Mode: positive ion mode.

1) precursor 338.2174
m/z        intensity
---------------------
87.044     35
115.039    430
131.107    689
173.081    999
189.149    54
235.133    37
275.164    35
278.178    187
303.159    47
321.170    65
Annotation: Likely formula C15H28O7 ([M+NH4]+, ion C15H32NO7+). Confidence 0.96. Elutes at 7.7 min.
Annotated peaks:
115.039 C5H7O3+
131.107 C7H15O2+
173.081 C8H13O4+
189.149 C10H21O3+

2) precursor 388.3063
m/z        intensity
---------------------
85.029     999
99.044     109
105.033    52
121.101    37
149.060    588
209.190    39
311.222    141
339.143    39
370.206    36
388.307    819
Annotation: Level 3: CAR 14:0;O | C21H41NO5 | [M+H]+. Elutes at 7.8 min.
Annotated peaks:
85.029 C4H5O2+
99.044 C5H7O2+
105.033 C7H5O+
149.060 C9H9O2+
311.222 C18H31O4+ loss of C3H11NO
388.307 C21H42NO5+ (precursor)

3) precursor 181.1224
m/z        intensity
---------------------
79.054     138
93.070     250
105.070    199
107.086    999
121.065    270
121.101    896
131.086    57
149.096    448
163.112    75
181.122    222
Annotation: The ion is C11H17O2+. Confidence 1.00. Elutes at 7.8 min.
Annotated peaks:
79.054 C6H7+
93.070 C7H9+ loss of C4H8O2
105.070 C8H9+ loss of C3H8O2
107.086 C8H11+ loss of C3H6O2
121.065 C8H9O+ loss of C3H8O
121.101 C9H13+ loss of C2H4O2
131.086 C10H11+ loss of CH6O2
149.096 C10H13O+ loss of CH4O
163.112 C11H15O+ loss of H2O
181.122 C11H17O2+ (precursor)

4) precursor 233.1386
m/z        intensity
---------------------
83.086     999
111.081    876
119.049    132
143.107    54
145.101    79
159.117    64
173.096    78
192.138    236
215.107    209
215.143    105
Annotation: Likely formula C11H20O5 ([M+H]+, ion C11H21O5+). Confidence 0.98. Elutes at 7.9 min.
Annotated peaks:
83.086 C6H11+
111.081 C7H11O+
119.049 C8H7O+
143.107 C8H15O2+ loss of C3H6O3

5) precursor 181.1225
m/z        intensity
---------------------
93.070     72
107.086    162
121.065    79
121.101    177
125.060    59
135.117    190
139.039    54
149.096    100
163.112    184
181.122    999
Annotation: The ion is C11H17O2+. Class: Benzofurans. Confidence 1.00. Elutes at 7.9 min.
Annotated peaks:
93.070 C7H9+ loss of C4H8O2
107.086 C8H11+ loss of C3H6O2
121.065 C8H9O+ loss of C3H8O
121.101 C9H13+ loss of C2H4O2
125.060 C7H9O2+ loss of C4H8
135.117 C10H15+ loss of CH2O2
149.096 C10H13O+ loss of CH4O
163.112 C11H15O+ loss of H2O
181.122 C11H17O2+ (precursor)

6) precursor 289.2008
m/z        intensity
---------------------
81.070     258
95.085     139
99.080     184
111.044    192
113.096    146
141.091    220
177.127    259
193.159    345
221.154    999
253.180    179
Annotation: Likely formula C15H28O5 ([M+H]+, ion C15H29O5+). Confidence 0.99. Elutes at 7.9 min.
Annotated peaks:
81.070 C6H9+
95.085 C7H11+
99.080 C6H11O+
111.044 C6H7O2+
113.096 C7H13O+
141.091 C8H13O2+
177.127 C12H17O+
193.159 C13H21O+ loss of C2H8O4
221.154 C14H21O2+ loss of CH8O3
253.180 C15H25O3+ loss of 2 H2O

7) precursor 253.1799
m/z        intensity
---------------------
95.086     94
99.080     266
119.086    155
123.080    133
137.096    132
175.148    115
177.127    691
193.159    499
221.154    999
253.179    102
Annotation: The ion is C15H25O3+. Confidence 1.00. Elutes at 7.9 min.
Annotated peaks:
95.086 C7H11+
99.080 C6H11O+
119.086 C9H11+
123.080 C8H11O+
137.096 C9H13O+
175.148 C13H19+ loss of C2H6O3
177.127 C12H17O+ loss of C3H8O2
193.159 C13H21O+ loss of C2H4O2
221.154 C14H21O2+ loss of CH4O
253.179 C15H25O3+ (precursor)

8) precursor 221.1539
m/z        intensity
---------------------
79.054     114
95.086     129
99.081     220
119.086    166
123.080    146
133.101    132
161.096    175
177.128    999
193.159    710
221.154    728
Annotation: The ion is C14H21O2+. Confidence 1.00. Elutes at 7.9 min.
Annotated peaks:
79.054 C6H7+
95.086 C7H11+
99.081 C6H11O+
119.086 C9H11+
123.080 C8H11O+ loss of C6H10O
133.101 C10H13+ loss of C4H8O2
161.096 C11H13O+ loss of C3H8O
177.128 C12H17O+ loss of C2H4O
193.159 C13H21O+ loss of CO
221.154 C14H21O2+ (precursor)

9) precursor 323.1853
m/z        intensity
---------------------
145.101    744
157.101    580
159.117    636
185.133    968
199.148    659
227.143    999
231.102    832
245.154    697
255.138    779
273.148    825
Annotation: The ion is C18H27O5+. Confidence 1.00. Elutes at 7.9 min.
Annotated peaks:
145.101 C11H13+
157.101 C12H13+
159.117 C12H15+
185.133 C14H17+
199.148 C15H19+
227.143 C16H19O+ loss of C2H8O4
245.154 C16H21O2+ loss of C2H6O3
255.138 C17H19O2+ loss of CH8O3
273.148 C17H21O3+ loss of CH6O2

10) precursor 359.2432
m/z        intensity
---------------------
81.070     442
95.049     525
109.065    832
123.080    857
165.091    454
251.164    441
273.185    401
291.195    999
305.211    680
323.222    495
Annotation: Likely formula C19H34O6 ([M+H]+, ion C19H35O6+). Class: Fatty Acyls. Confidence 0.96. Elutes at 7.9 min.
Annotated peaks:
81.070 C6H9+
95.049 C6H7O+
109.065 C7H9O+
123.080 C8H11O+
165.091 C10H13O2+
273.185 C18H25O2+ loss of CH10O4
291.195 C18H27O3+ loss of CH8O3
305.211 C19H29O3+ loss of 3 H2O
323.222 C19H31O4+ loss of 2 H2O

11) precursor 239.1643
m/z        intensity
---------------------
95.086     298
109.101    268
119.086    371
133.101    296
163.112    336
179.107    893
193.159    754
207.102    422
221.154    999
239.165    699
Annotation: Likely formula C14H22O3 ([M+H]+, ion C14H23O3+). Confidence 0.88. Elutes at 8.0 min.
Annotated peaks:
95.086 C7H11+
109.101 C8H13+
119.086 C9H11+
133.101 C10H13+
163.112 C11H15O+ loss of C3H8O2
179.107 C11H15O2+ loss of C3H8O
193.159 C13H21O+ loss of CH2O2
221.154 C14H21O2+ loss of H2O
239.165 C14H23O3+ (precursor)

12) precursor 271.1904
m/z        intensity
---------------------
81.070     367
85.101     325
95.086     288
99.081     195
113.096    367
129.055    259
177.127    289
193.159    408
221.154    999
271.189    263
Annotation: Likely formula C15H26O4 ([M+H]+, ion C15H27O4+). Confidence 0.86. Elutes at 8.0 min.
Annotated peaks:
81.070 C6H9+
85.101 C6H13+
95.086 C7H11+
99.081 C6H11O+
113.096 C7H13O+
129.055 C6H9O3+
177.127 C12H17O+ loss of C3H10O3
193.159 C13H21O+ loss of C2H6O3
221.154 C14H21O2+ loss of CH6O2
271.189 C15H27O4+ (precursor)

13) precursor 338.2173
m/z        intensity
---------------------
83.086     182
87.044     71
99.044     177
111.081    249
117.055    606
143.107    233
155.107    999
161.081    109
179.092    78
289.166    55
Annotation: Likely formula C15H28O7 ([M+NH4]+, ion C15H32NO7+). Confidence 0.97. Elutes at 8.0 min.
Annotated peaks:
83.086 C6H11+
87.044 C4H7O2+
99.044 C5H7O2+
111.081 C7H11O+
117.055 C5H9O3+
143.107 C8H15O2+
155.107 C9H15O2+
161.081 C7H13O4+
179.092 C7H15O5+
289.166 C14H25O6+ loss of CH7NO

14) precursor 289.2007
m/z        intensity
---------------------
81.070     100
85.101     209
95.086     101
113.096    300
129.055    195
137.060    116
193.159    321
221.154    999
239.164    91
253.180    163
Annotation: Likely formula C15H28O5 ([M+H]+, ion C15H29O5+). Confidence 1.00. Elutes at 8.0 min.
Annotated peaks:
81.070 C6H9+
85.101 C6H13+
95.086 C7H11+
113.096 C7H13O+
129.055 C6H9O3+
137.060 C8H9O2+
193.159 C13H21O+ loss of C2H8O4
221.154 C14H21O2+ loss of CH8O3
239.164 C14H23O3+ loss of CH6O2
253.180 C15H25O3+ loss of 2 H2O

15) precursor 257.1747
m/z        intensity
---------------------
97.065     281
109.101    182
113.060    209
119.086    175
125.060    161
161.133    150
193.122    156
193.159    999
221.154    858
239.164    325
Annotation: The ion is C14H25O4+. Confidence 1.00. Elutes at 8.0 min.
Annotated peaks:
97.065 C6H9O+
109.101 C8H13+
113.060 C6H9O2+
119.086 C9H11+
125.060 C7H9O2+
161.133 C12H17+ loss of C2H8O4
193.122 C12H17O2+ loss of C2H8O2
193.159 C13H21O+ loss of CH2O2 + H2O
221.154 C14H21O2+ loss of 2 H2O
239.164 C14H23O3+ loss of H2O

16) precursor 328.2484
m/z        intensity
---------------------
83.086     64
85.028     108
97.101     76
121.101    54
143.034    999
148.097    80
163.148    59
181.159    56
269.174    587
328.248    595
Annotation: The ion is C18H34NO4+. Confidence 0.99. Elutes at 8.0 min.
Annotated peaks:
83.086 C6H11+
85.028 C4H5O2+
97.101 C7H13+
121.101 C9H13+
143.034 C6H7O4+
148.097 C6H14NO3+
163.148 C12H19+
181.159 C12H21O+
269.174 C15H25O4+ loss of C3H9N
328.248 C18H34NO4+ (precursor)

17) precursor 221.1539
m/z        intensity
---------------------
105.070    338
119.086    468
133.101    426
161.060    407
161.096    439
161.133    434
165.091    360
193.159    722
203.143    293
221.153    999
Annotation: The ion is C14H21O2+. Confidence 1.00. Elutes at 8.0 min.
Annotated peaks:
105.070 C8H9+
119.086 C9H11+
133.101 C10H13+ loss of C4H8O2
161.096 C11H13O+ loss of C3H8O
161.133 C12H17+ loss of C2H4O2
165.091 C10H13O2+ loss of C4H8
193.159 C13H21O+ loss of CO
203.143 C14H19O+ loss of H2O
221.153 C14H21O2+ (precursor)

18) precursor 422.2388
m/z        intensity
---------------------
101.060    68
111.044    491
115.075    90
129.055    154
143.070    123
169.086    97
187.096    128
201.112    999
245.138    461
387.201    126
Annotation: Likely formula C19H32O9 ([M+NH4]+, ion C19H36NO9+). Confidence 0.98. Elutes at 8.1 min.
Annotated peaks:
101.060 C5H9O2+
111.044 C6H7O2+
115.075 C6H11O2+
129.055 C6H9O3+
143.070 C7H11O3+
169.086 C9H13O3+
187.096 C9H15O4+
201.112 C10H17O4+
245.138 C12H21O5+
387.201 C19H31O8+ loss of H2O + NH3

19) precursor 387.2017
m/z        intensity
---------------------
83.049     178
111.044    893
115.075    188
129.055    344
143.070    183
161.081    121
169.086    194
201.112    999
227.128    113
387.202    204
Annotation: Ion formula probably C19H31O8+. Confidence 0.85. Elutes at 8.1 min.
Annotated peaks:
83.049 C5H7O+
111.044 C6H7O2+
115.075 C6H11O2+
129.055 C6H9O3+
143.070 C7H11O3+
161.081 C7H13O4+
169.086 C9H13O3+
201.112 C10H17O4+
227.128 C12H19O4+
387.202 C19H31O8+ (precursor)

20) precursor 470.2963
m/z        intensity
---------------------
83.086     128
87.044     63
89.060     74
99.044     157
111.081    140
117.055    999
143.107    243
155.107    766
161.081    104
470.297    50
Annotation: Likely formula C21H40O10 ([M+NH4]+, ion C21H44NO10+). Confidence 0.98. Elutes at 8.1 min.
Annotated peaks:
83.086 C6H11+
87.044 C4H7O2+
89.060 C4H9O2+
99.044 C5H7O2+
111.081 C7H11O+
117.055 C5H9O3+
143.107 C8H15O2+
155.107 C9H15O2+
161.081 C7H13O4+
470.297 C21H44NO10+ (precursor)
Chance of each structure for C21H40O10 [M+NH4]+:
COC(=O)CCCCCCOCCOCCOCCOCCOCCOCC(=O)OC (in silico): 10%
something else: 90%

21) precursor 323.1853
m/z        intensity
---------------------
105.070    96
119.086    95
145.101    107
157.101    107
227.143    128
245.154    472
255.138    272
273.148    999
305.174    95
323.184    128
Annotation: Likely formula C18H26O5 ([M+H]+, ion C18H27O5+). Confidence 0.89. Elutes at 8.1 min.
Annotated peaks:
105.070 C8H9+
119.086 C9H11+
145.101 C11H13+
157.101 C12H13+
227.143 C16H19O+ loss of C2H8O4
245.154 C16H21O2+ loss of C2H6O3
255.138 C17H19O2+ loss of CH8O3
273.148 C17H21O3+ loss of CH6O2
305.174 C18H25O4+ loss of H2O
323.184 C18H27O5+ (precursor)

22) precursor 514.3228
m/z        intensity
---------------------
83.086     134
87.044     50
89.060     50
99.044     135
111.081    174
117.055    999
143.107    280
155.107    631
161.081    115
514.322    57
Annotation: Likely formula C23H44O11 ([M+NH4]+, ion C23H48NO11+). Confidence 0.98. Elutes at 8.1 min.
Annotated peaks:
83.086 C6H11+
87.044 C4H7O2+
89.060 C4H9O2+
99.044 C5H7O2+
111.081 C7H11O+
117.055 C5H9O3+
143.107 C8H15O2+
155.107 C9H15O2+
161.081 C7H13O4+
514.322 C23H48NO11+ (precursor)

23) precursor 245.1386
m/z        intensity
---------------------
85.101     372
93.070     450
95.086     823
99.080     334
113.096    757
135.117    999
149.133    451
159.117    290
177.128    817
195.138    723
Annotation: Ion formula probably C12H21O5+. Confidence 0.90. Elutes at 8.1 min.
Annotated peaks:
85.101 C6H13+
93.070 C7H9+
95.086 C7H11+
99.080 C6H11O+
113.096 C7H13O+
135.117 C10H15+
149.133 C11H17+ loss of CH4O5

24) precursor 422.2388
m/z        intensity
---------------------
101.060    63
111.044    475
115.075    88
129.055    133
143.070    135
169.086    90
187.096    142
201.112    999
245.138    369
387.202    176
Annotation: Likely formula C19H32O9 ([M+NH4]+, ion C19H36NO9+). Confidence 0.98. Elutes at 8.2 min.
Annotated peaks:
101.060 C5H9O2+
111.044 C6H7O2+
115.075 C6H11O2+
129.055 C6H9O3+
143.070 C7H11O3+
169.086 C9H13O3+
187.096 C9H15O4+
201.112 C10H17O4+
245.138 C12H21O5+
387.202 C19H31O8+ loss of H2O + NH3

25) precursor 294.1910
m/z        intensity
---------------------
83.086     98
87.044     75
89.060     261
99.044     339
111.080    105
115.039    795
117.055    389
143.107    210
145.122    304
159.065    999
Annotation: Likely formula C13H24O6 ([M+NH4]+, ion C13H28NO6+). Class: Carboxylic acids and derivatives. Confidence 0.99. Elutes at 8.2 min.
Annotated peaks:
83.086 C6H11+
87.044 C4H7O2+
89.060 C4H9O2+
99.044 C5H7O2+
111.080 C7H11O+
115.039 C5H7O3+
117.055 C5H9O3+
143.107 C8H15O2+
145.122 C8H17O2+
159.065 C7H11O4+
Chance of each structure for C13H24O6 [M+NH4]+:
2-(2-butoxyethoxy)ethyl 2-acetyloxypropanoate, CCCCOCCOCCOC(=O)C(C)OC(C)=O: 13%
something else: 87%

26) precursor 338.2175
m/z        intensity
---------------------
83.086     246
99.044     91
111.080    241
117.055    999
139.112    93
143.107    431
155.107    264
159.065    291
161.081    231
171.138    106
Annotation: Likely formula C15H28O7 ([M+NH4]+, ion C15H32NO7+). Confidence 0.98. Elutes at 8.2 min.
Annotated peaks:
83.086 C6H11+
99.044 C5H7O2+
111.080 C7H11O+
117.055 C5H9O3+
139.112 C9H15O+
143.107 C8H15O2+
155.107 C9H15O2+
159.065 C7H11O4+
161.081 C7H13O4+
171.138 C10H19O2+

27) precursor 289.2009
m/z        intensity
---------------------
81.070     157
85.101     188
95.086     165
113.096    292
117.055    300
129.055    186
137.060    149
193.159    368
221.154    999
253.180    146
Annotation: The ion is C15H29O5+. May be an in-source fragment. Confidence 1.00. Elutes at 8.2 min.
Annotated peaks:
81.070 C6H9+
85.101 C6H13+
95.086 C7H11+
113.096 C7H13O+
117.055 C5H9O3+
129.055 C6H9O3+
137.060 C8H9O2+
193.159 C13H21O+ loss of C2H8O4
221.154 C14H21O2+ loss of CH8O3
253.180 C15H25O3+ loss of 2 H2O

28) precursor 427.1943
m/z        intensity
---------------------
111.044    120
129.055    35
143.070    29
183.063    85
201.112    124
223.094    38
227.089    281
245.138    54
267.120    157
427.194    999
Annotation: Likely formula C19H32O9 ([M+Na]+, ion C19H32NaO9+). Confidence 0.97. Elutes at 8.2 min.
Annotated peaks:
111.044 C6H7O2+
129.055 C6H9O3+
143.070 C7H11O3+
183.063 C7H12NaO4+
201.112 C10H17O4+
223.094 C10H16NaO4+
227.089 C9H16NaO5+
245.138 C12H21O5+
267.120 C12H20NaO5+
427.194 C19H32NaO9+ (precursor)

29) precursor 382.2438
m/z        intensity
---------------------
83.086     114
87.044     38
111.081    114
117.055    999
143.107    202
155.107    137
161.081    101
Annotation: Likely formula C17H32O8 ([M+NH4]+, ion C17H36NO8+). Class: Carboxylic acids and derivatives. Confidence 0.95. Elutes at 8.2 min.
Annotated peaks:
83.086 C6H11+
111.081 C7H11O+
117.055 C5H9O3+
143.107 C8H15O2+
155.107 C9H15O2+
161.081 C7H13O4+

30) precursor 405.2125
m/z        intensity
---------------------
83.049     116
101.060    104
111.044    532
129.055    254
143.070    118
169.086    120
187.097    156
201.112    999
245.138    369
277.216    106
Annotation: Likely formula C19H32O9 ([M+H]+, ion C19H33O9+). Confidence 0.82. Elutes at 8.2 min.
Annotated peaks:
83.049 C5H7O+
101.060 C5H9O2+
111.044 C6H7O2+
129.055 C6H9O3+
143.070 C7H11O3+
169.086 C9H13O3+
187.097 C9H15O4+
201.112 C10H17O4+
245.138 C12H21O5+

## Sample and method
Source given for the study: environmental samples
MS platform: Q Exactive
Sample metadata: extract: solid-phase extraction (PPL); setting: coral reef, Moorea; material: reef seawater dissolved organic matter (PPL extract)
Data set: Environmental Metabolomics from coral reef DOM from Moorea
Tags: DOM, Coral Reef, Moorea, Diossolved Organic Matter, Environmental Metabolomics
